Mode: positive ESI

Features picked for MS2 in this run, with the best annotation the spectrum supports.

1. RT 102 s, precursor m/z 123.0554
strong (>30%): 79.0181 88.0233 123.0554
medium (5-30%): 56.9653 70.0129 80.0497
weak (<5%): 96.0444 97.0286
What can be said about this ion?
Likely formula C6H6N2O ([M+H]+, ion C6H7N2O+). (p = 0.97).
Fragment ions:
- 79.0181 = C5H3O+ (CH4N2 lost)
- 80.0497 = C5H6N+ (HNCO lost)
- 96.0444 = C5H6NO+ (HCN lost)
- 123.0554 = C6H7N2O+ (precursor)
Ranked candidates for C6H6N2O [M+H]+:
- Nicotinamide, NC(=O)c1cccnc1 0.42
- something else 0.58

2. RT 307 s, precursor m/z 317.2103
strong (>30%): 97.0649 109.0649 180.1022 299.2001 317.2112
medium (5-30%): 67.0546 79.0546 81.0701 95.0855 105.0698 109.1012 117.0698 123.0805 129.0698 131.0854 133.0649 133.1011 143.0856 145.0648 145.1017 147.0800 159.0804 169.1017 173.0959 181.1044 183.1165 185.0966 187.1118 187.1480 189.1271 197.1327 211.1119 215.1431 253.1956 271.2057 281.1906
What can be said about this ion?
Composition C20H29O3+; not identified further. (p = 0.98).
Fragment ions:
- 67.0546 = C5H7+
- 79.0546 = C6H7+
- 81.0701 = C6H9+
- 95.0855 = C7H11+
- 97.0649 = C6H9O+
- 105.0698 = C8H9+
- 109.0649 = C7H9O+
- 109.1012 = C8H13+
- 117.0698 = C9H9+
- 123.0805 = C8H11O+
- 129.0698 = C10H9+
- 131.0854 = C10H11+
- 133.0649 = C9H9O+
- 133.1011 = C10H13+
- 143.0856 = C11H11+
- 145.0648 = C10H9O+
- 145.1017 = C11H13+
- 147.0800 = C10H11O+
- 159.0804 = C11H11O+
- 169.1017 = C13H13+
- 173.0959 = C12H13O+
- 183.1165 = C14H15+
- 185.0966 = C13H13O+
- 187.1118 = C13H15O+
- 187.1480 = C14H19+
- 189.1271 = C13H17O+
- 197.1327 = C15H17+
- 215.1431 = C15H19O+
- 253.1956 = C19H25+ (CH2O2 + H2O lost)
- 271.2057 = C19H27O+ (CH2O2 lost)
- 281.1906 = C20H25O+ (2 H2O lost)
- 299.2001 = C20H27O2+ (H2O lost)
- 317.2112 = C20H29O3+ (precursor)
Ranked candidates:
- 15-deoxy-PGJ2, CCCCCC=CC=C1C(=O)C=CC1CC=CCCCC(=O)O as [M+H]+ 0.30
- delta-12-PGJ2 (LMFA03010020), CCCCCC(O)CC=C1C(=O)C=CC1CC=CCCCC(=O)O as [M+H-H2O]+ 0.20
- 15-deoxy-Delta(12,14)-prostaglandin A2, CCCCCC=CC=C1C=CC(=O)C1CC=CCCCC(=O)O as [M+H]+ 0.10
- Prostaglandin E2, CCCCCC(O)C=CC1C(O)CC(=O)C1CC=CCCCC(=O)O as [M+H-2H2O]+ 0.04
- something else 0.36

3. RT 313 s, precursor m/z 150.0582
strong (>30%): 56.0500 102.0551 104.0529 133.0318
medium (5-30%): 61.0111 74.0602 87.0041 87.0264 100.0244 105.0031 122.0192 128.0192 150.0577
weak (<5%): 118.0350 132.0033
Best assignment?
Level 2: Methionine | C5H11NO2S | [M+H]+ | C(=O)(O)C(N)CCSC.
Fragment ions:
- 56.0500 = C3H6N+ (C2H6O2S lost)
- 61.0111 = C2H5S+ (C3H7NO2 lost)
- 74.0602 = C3H8NO+ (C2H4OS lost)
- 87.0264 = C4H7S+ (CH5NO2 lost)
- 102.0551 = C4H8NO2+ (CH4S lost)
- 104.0529 = C4H10NS+ (CH2O2 lost)
- 133.0318 = C5H9O2S+ (NH3 lost)
- 150.0577 = C5H12NO2S+ (precursor)
